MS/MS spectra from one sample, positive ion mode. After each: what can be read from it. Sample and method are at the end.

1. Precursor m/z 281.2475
95.0856 430 <C7H11+ (C11H22O2 lost)>
109.1012 627 <C8H13+ (C10H20O2 lost)>
123.1168 999 <C9H15+ (C9H18O2 lost)>
145.1010 691 <C11H13+ (C7H20O2 lost)>
151.1479 411 <C11H19+ (C7H14O2 lost)>
197.0807 413
211.0962 588
221.1532 972
224.2003 389
263.2002 375
Annotation?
The ion is C18H33O2+. tR 12.6 min.

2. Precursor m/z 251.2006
95.0857 145 <C7H11+ (C9H16O2 lost)>
113.0962 82 <C7H13O+ (C9H14O lost)>
121.1013 67 <C9H13+ (C7H14O2 lost)>
137.0962 480 <C9H13O+ (C7H14O lost)>
155.1069 67 <C9H15O2+ (C7H12 lost)>
175.1481 101 <C13H19+ (C3H8O2 lost)>
191.1431 106 <C13H19O+ (C3H8O lost)>
215.1793 154 <C16H23+ (2 H2O lost)>
233.1900 632 <C16H25O+ (H2O lost)>
251.2000 999 <precursor>
What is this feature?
The ion is C16H27O2+. tR 13.0 min.

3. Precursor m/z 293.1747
109.1011 87 <C8H13+ (C9H12O4 lost)>
121.0282 15 <C7H5O2+ (C10H20O2 lost)>
149.0595 265 <C9H9O2+ (C8H16O2 lost)>
233.1529 33 <C15H21O2+ (C2H4O2 lost)>
237.1117 30 <C13H17O4+ (C4H8 lost)>
249.1840 17 <C16H25O2+ (CO2 lost)>
265.1794 32 <C16H25O3+ (CO lost)>
275.1635 13 <C17H23O3+ (H2O lost)>
275.2012 13
293.1740 999 <precursor>
What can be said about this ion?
The ion is C17H25O4+. tR 13.1 min.

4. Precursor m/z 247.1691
135.0804 70 <C9H11O+ (C7H12O lost)>
149.0597 56 <C9H9O2+ (C7H14 lost)>
149.0961 45 <C10H13O+ (C6H10O lost)>
163.1116 229 <C11H15O+ (C5H8O lost)>
173.0959 69 <C12H13O+ (C4H10O lost)>
177.0909 62 <C11H13O2+ (C5H10 lost)>
191.1066 185 <C12H15O2+ (C4H8 lost)>
201.1273 99 <C14H17O+ (C2H6O lost)>
229.1586 192 <C16H21O+ (H2O lost)>
247.1691 999 <precursor>
Identity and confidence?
Likely formula C16H22O2 ([M+H]+, ion C16H23O2+). tR 13.8 min.

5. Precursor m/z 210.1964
98.0965 146 <C6H12N+ (C6H12N2 lost)>
113.1074 104 <C6H13N2+ (C6H11N lost)>
138.1277 352 <C9H16N+ (C3H8N2 lost)>
148.1123 40
150.0911 44
153.1386 999 <C9H17N2+ (C3H7N lost)>
193.1700 91 <C12H21N2+ (NH3 lost)>
210.1966 257 <precursor>
Identity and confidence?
Likely formula C12H23N3 ([M+H]+, ion C12H24N3+). tR 13.9 min.

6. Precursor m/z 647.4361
121.0648 378 <C8H9O+>
133.0859 999 <C6H13O3+>
147.0804 249 <C10H11O+>
149.0959 72 <C10H13O+>
165.0909 280 <C10H13O2+>
177.1120 158 <C8H17O4+>
209.1171 75 <C12H17O3+>
233.1897 678 <C16H25O+>
259.2052 70 <C18H27O+>
277.2161 848 <C18H29O2+>
Identity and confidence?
The ion is C34H63O11+. tR 14.0 min.

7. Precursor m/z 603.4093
121.0648 519 <C8H9O+>
133.0859 999 <C6H13O3+>
147.0803 264 <C10H11O+>
149.0961 104
165.0908 367 <C10H13O2+>
177.1120 163 <C8H17O4+>
209.1168 88 <C12H17O3+>
233.1897 872 <C16H25O+>
259.2051 66
277.2161 940 <C18H29O2+>
Which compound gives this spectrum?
Level 3: related to the [M+H]+ ion of Nonoxynol-9, CCCCCCCCCc1ccc(OCCOCCOCCOCCOCCOCCOCCOCCOCCO)cc1, with -CH2 (-14.0157 Da). 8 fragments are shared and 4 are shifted. So [M+H]+ of C32H58O10. Suggests one CH2 fewer (demethylated form or lower homolog). The formula is firmer than the structure. tR 14.1 min.

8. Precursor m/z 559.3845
121.0649 637 <C8H9O+>
133.0860 999 <C6H13O3+>
147.0805 295 <C10H11O+>
149.0961 104
165.0910 490 <C10H13O2+>
177.1121 151 <C8H17O4+>
209.1172 121 <C12H17O3+>
233.1900 859 <C16H25O+>
259.2056 54
277.2165 930 <C18H29O2+>
Best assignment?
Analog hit: Nonoxynol-9 | CCCCCCCCCc1ccc(OCCOCCOCCOCCOCCOCCOCCOCCOCCO)cc1 | [M+H]+ | delta -58.0419 | -C3H6O. (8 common, 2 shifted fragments) That gives C30H54O9 ([M+H]+). The formula is firmer than the structure. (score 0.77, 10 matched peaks). tR 14.4 min.

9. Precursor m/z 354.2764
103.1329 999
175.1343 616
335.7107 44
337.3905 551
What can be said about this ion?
No annotation. tR 14.5 min.

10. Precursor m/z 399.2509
98.9843 111 <H4O4P+>
101.0962 162 <C6H13O+ (piece *CCOCCCC)>
124.9999 60 <C2H6O4P+>
143.0104 208 <C2H8O5P+>
199.0729 999 <C6H16O5P+>
299.1619 225 <C12H28O6P+ (piece *OP(=O)(OCCOCCCC)OCCOCCCC)>
Identity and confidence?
Putatively Tri(butoxyethyl)phosphate (C18H39O7P, [M+H]+): CCCCOCCOP(=O)(OCCOCCCC)OCCOCCCC. tR 14.5 min.

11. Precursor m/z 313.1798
107.0492 89 <C7H7O+>
135.0804 412 <C9H11O+ (C11H14O2 lost)>
163.0753 52 <C10H11O2+ (C10H14O lost)>
163.1116 259 <C11H15O+ (C9H10O2 lost)>
191.1064 999 <C12H15O2+ (C8H10O lost)>
What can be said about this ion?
The ion is C20H25O3+. tR 14.6 min.

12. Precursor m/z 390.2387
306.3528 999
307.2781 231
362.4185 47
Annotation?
Unassigned. tR 14.8 min.

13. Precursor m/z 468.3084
104.1071 550 <C5H14NO+>
184.0732 999 <C5H15NO4P+>
285.2422 44 <C17H33O3+ (C5H14NO4P lost)>
450.2976 89 <C22H45NO6P+ (H2O lost)>
468.3081 157 <precursor>
What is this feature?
Fragments are those of a lysophosphatidylcholine. Mass fits LPC 14:0, C22H46NO7P, as [M+H]+. tR 15.0 min.

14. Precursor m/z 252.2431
98.0964 48 <C6H12N+ (C9H18N2 lost)>
138.1276 93 <C9H16N+ (C6H14N2 lost)>
140.1433 999 <C9H18N+ (C6H12N2 lost)>
153.1384 477 <C9H17N2+ (C6H13N lost)>
155.1541 56 <C9H19N2+ (C6H11N lost)>
180.1744 145 <C12H22N+ (C3H8N2 lost)>
195.1852 184 <C12H23N2+ (C3H7N lost)>
What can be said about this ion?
Likely formula C15H29N3 ([M+H]+, ion C15H30N3+). tR 15.3 min.

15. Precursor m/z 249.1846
109.1013 99 <C8H13+ (C8H12O2 lost)>
135.0805 253 <C9H11O+ (C7H14O lost)>
149.0961 125 <C10H13O+ (C6H12O lost)>
151.0755 178 <C9H11O2+ (C7H14 lost)>
165.0910 86 <C10H13O2+ (C6H12 lost)>
175.1118 184 <C12H15O+ (C4H10O lost)>
179.1067 203 <C11H15O2+ (C5H10 lost)>
193.1223 51 <C12H17O2+ (C4H8 lost)>
231.1745 108 <C16H23O+ (H2O lost)>
249.1845 999 <precursor>
Identity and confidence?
Likely formula C16H24O2 ([M+H]+, ion C16H25O2+). tR 15.3 min.

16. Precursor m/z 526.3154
100.1121 507
133.0647 86 <C9H9O+>
135.0804 840 <C9H11O+>
209.1169 999 <C12H17O3+>
285.1483 263 <C18H21O3+>
313.9176 69
331.9283 116
332.9340 59
341.2107 175 <C22H29O3+ (C9H15NO3 lost)>
355.9285 81
Identity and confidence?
The ion is C31H44NO6+. tR 15.4 min.

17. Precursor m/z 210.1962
98.0965 146 <C6H12N+ (C6H12N2 lost)>
113.1074 112 <C6H13N2+ (C6H11N lost)>
138.1277 410 <C9H16N+ (C3H8N2 lost)>
150.0909 49
153.1385 999 <C9H17N2+ (C3H7N lost)>
193.1696 103 <C12H21N2+ (NH3 lost)>
210.1961 325 <precursor>
What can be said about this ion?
Likely formula C12H23N3 ([M+H]+, ion C12H24N3+). tR 15.6 min.

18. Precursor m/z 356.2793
121.0648 376 <C8H9O+>
133.0859 179
139.0752 56 <C8H11O2+>
165.0909 480 <C10H13O2+ (C10H25NO2 lost)>
209.1169 41
227.1275 999 <C12H19O4+ (C8H19N lost)>
320.2553 80
Identity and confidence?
The ion is C20H38NO4+. tR 15.7 min.

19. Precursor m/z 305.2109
99.0441 43 <C5H7O2+>
121.1012 173 <C9H13+ (C10H16O3 lost)>
123.1168 999 <C9H15+ (C10H14O3 lost)>
137.1323 42 <C10H17+ (C9H12O3 lost)>
147.1168 65 <C11H15+ (C8H14O3 lost)>
149.0596 81 <C9H9O2+ (C10H20O lost)>
149.0960 41 <C10H13O+ (C9H16O2 lost)>
165.1273 170 <C11H17O+ (C8H12O2 lost)>
212.2370 56
305.2106 191 <precursor>
Which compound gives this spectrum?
The ion is C19H29O3+. tR 15.8 min.

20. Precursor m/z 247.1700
125.0961 38 <C8H13O+ (C8H10O lost)>
135.0804 25 <C9H11O+ (C7H12O lost)>
149.0597 70 <C9H9O2+ (C7H14 lost)>
163.1116 105 <C11H15O+ (C5H8O lost)>
173.0959 50 <C12H13O+ (C4H10O lost)>
177.0908 81 <C11H13O2+ (C5H10 lost)>
191.1066 51 <C12H15O2+ (C4H8 lost)>
201.1272 93 <C14H17O+ (C2H6O lost)>
229.1585 223 <C16H21O+ (H2O lost)>
247.1691 999 <precursor>
What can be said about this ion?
Likely formula C16H22O2 ([M+H]+, ion C16H23O2+). tR 15.8 min.

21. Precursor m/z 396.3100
109.1017 56 <C8H13+>
207.1377 999 <C13H19O2+ (C10H23NO2 lost)>
368.3526 43
Which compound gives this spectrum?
The ion is C23H42NO4+. tR 16.0 min.

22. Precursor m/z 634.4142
103.0389 999 <C4H7O3+>
121.0647 89 <C8H9O+>
133.0858 52 <C6H13O3+>
147.0650 94 <C6H11O4+>
147.0802 55 <C10H11O+>
165.0907 116 <C10H13O2+>
209.1168 43 <C12H17O3+>
233.1895 168 <C16H25O+>
235.1171 58 <C10H19O6+>
277.2159 288 <C18H29O2+>
Best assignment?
Likely formula C32H56O11 ([M+NH4]+, ion C32H60NO11+). tR 16.0 min.
Possible structures for C32H56O11 [M+NH4]+ (probability): CC(C)(C)CC(C)(C)c1ccc(OCCOCCOCCOCCOCCOCCOCCOCCOCC(=O)O)cc1 (in silico) (16%) | CCCCCCCCc1ccc(OCCOCCOCCOCCOCCOCCOCCOCCOCC(=O)O)cc1 (7%) | CCCCCCCCc1ccccc1OCCOCCOCCOCCOCCOCCOCCOCCOCC(=O)O (4%) | not listed (73%)

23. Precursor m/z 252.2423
98.0964 52 <C6H12N+ (C9H18N2 lost)>
138.1276 108 <C9H16N+ (C6H14N2 lost)>
140.1432 999 <C9H18N+ (C6H12N2 lost)>
153.1384 482 <C9H17N2+ (C6H13N lost)>
155.1540 51 <C9H19N2+ (C6H11N lost)>
180.1743 128 <C12H22N+ (C3H8N2 lost)>
195.1851 198 <C12H23N2+ (C3H7N lost)>
252.2457 164 <precursor>
Annotation?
Likely formula C15H29N3 ([M+H]+, ion C15H30N3+). tR 16.3 min.

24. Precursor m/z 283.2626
91.0542 412 <C7H7+ (C11H28O2 lost)>
95.0855 994 <C7H11+ (C11H24O2 lost)>
97.1012 581 <C7H13+ (C11H22O2 lost)>
107.0854 406 <C8H11+ (C10H24O2 lost)>
109.1011 999 <C8H13+ (C10H22O2 lost)>
121.1010 560 <C9H13+ (C9H22O2 lost)>
123.1167 978 <C9H15+ (C9H20O2 lost)>
135.1166 459 <C10H15+ (C8H20O2 lost)>
137.1321 461 <C10H17+ (C8H18O2 lost)>
161.0958 355
Best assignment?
The ion is C18H35O2+. tR 16.4 min.

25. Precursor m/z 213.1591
96.0808 66 <C6H10N+ (C5H11NO2 lost)>
98.0965 507 <C6H12N+ (C5H9NO2 lost)>
112.1121 398 <C7H14N+ (C4H7NO2 lost)>
119.0490 44
138.1276 220 <C9H16N+ (C2H5NO2 lost)>
153.1384 999 <C9H17N2+ (C2H4O2 lost)>
213.1594 699 <precursor>
What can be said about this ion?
Likely formula C11H20N2O2 ([M+H]+, ion C11H21N2O2+). tR 16.5 min.

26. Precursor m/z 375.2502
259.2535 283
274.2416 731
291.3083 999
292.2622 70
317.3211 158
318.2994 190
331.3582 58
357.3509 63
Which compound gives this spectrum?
No confident match or formula. tR 16.6 min.

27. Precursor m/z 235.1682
95.0856 38 <C7H11+ (C8H12O2 lost)>
135.0804 38 <C9H11O+ (C6H12O lost)>
137.0596 32 <C8H9O2+ (C7H14 lost)>
147.0803 117 <C10H11O+ (C5H12O lost)>
151.0752 110 <C9H11O2+ (C6H12 lost)>
161.0959 55 <C11H13O+ (C4H10O lost)>
165.0908 158 <C10H13O2+ (C5H10 lost)>
179.1065 21 <C11H15O2+ (C4H8 lost)>
217.1582 20 <C15H21O+ (H2O lost)>
235.1689 999 <precursor>
Which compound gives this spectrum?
Likely formula C15H22O2 ([M+H]+, ion C15H23O2+). tR 16.6 min.

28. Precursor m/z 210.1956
98.0964 162 <C6H12N+ (C6H12N2 lost)>
113.1074 120 <C6H13N2+ (C6H11N lost)>
138.1277 449 <C9H16N+ (C3H8N2 lost)>
153.1385 999 <C9H17N2+ (C3H7N lost)>
193.1694 84 <C12H21N2+ (NH3 lost)>
210.1965 210 <precursor>
Identity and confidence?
Likely formula C12H23N3 ([M+H]+, ion C12H24N3+). tR 16.7 min.

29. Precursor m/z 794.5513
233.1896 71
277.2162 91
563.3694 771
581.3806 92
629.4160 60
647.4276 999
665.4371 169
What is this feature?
No confident match or formula. tR 16.7 min.

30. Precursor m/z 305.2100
99.0441 213 <C5H7O2+>
113.0597 165 <C6H9O2+ (C13H20O lost)>
121.1011 131 <C9H13+ (C10H16O3 lost)>
123.1168 999 <C9H15+ (C10H14O3 lost)>
127.0753 614 <C7H11O2+ (C12H18O lost)>
149.0596 465 <C9H9O2+ (C10H20O lost)>
165.1273 185 <C11H17O+ (C8H12O2 lost)>
183.1377 301 <C11H19O2+ (C8H10O lost)>
287.2003 170 <C19H27O2+ (H2O lost)>
305.2093 325 <precursor>
Identity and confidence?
The ion is C19H29O3+. tR 16.8 min.

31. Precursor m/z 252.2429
98.0964 68 <C6H12N+ (C9H18N2 lost)>
138.1276 79 <C9H16N+ (C6H14N2 lost)>
140.1433 999 <C9H18N+ (C6H12N2 lost)>
153.1384 460 <C9H17N2+ (C6H13N lost)>
155.1543 40 <C9H19N2+ (C6H11N lost)>
180.1746 89 <C12H22N+ (C3H8N2 lost)>
195.1852 201 <C12H23N2+ (C3H7N lost)>
252.2456 53 <precursor>
Annotation?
Likely formula C15H29N3 ([M+H]+, ion C15H30N3+). tR 17.3 min.

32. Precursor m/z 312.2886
149.0597 45
270.2791 87 <C17H36NO+ (C2H2O lost)>
284.2948 999 <C18H38NO+ (CO lost)>
312.2896 876 <precursor>
What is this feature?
Likely formula C19H37NO2 ([M+H]+, ion C19H38NO2+). tR 17.4 min.
Possible structures for C19H37NO2 [M+H]+ (probability): N-formyloctadecanamide, CCCCCCCCCCCCCCCCCC(=O)NC=O (19%) | not listed (81%)

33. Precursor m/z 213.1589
96.0808 78 <C6H10N+ (C5H11NO2 lost)>
98.0965 584 <C6H12N+ (C5H9NO2 lost)>
112.1121 409 <C7H14N+ (C4H7NO2 lost)>
138.1276 207 <C9H16N+ (C2H5NO2 lost)>
153.1384 999 <C9H17N2+ (C2H4O2 lost)>
213.1593 525 <precursor>
Identity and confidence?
Likely formula C11H20N2O2 ([M+H]+, ion C11H21N2O2+). tR 17.5 min.

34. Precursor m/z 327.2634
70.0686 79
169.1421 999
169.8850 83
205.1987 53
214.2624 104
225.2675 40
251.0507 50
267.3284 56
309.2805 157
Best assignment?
No confident match or formula. tR 17.6 min.

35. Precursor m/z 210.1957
96.0807 54 <C6H10N+ (C6H14N2 lost)>
98.0964 162 <C6H12N+ (C6H12N2 lost)>
113.1073 120 <C6H13N2+ (C6H11N lost)>
138.1276 475 <C9H16N+ (C3H8N2 lost)>
153.1384 999 <C9H17N2+ (C3H7N lost)>
193.1696 92 <C12H21N2+ (NH3 lost)>
210.1962 198 <precursor>
What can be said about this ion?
Likely formula C12H23N3 ([M+H]+, ion C12H24N3+). tR 17.7 min.

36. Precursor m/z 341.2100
107.0491 113 <C7H7O+>
135.0804 546 <C9H11O+>
149.0597 47 <C9H9O2+ (C13H20O lost)>
149.0959 63 <C10H13O+ (C12H16O2 lost)>
151.0752 277 <C9H11O2+ (C13H18O lost)>
163.1115 999 <C11H15O+ (C11H14O2 lost)>
201.1270 78 <C14H17O+ (C8H12O2 lost)>
219.1377 260 <C14H19O2+ (C8H10O lost)>
341.2118 94 <precursor>
What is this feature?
The ion is C22H29O3+. tR 18.1 min.

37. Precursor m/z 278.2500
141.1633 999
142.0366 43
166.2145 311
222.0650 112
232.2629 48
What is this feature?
No confident match or formula. tR 18.2 min.

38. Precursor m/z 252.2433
138.1277 87 <C9H16N+ (C6H14N2 lost)>
140.1433 999 <C9H18N+ (C6H12N2 lost)>
153.1385 490 <C9H17N2+ (C6H13N lost)>
155.1541 46 <C9H19N2+ (C6H11N lost)>
180.1745 136 <C12H22N+ (C3H8N2 lost)>
195.1853 177 <C12H23N2+ (C3H7N lost)>
252.2455 177 <precursor>
Which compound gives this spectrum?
Likely formula C15H29N3 ([M+H]+, ion C15H30N3+). tR 18.4 min.

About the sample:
Organism: Homo sapiens
MS platform: LTQ Orbitrap Velos
Sample metadata: treatment: icMERS-CoV infection; material: primary human airway epithelial cells; time: 0 h; method: lipidomics LC-MS/MS positive mode, HSS T3 column, LTQ Orbitrap Velos
Data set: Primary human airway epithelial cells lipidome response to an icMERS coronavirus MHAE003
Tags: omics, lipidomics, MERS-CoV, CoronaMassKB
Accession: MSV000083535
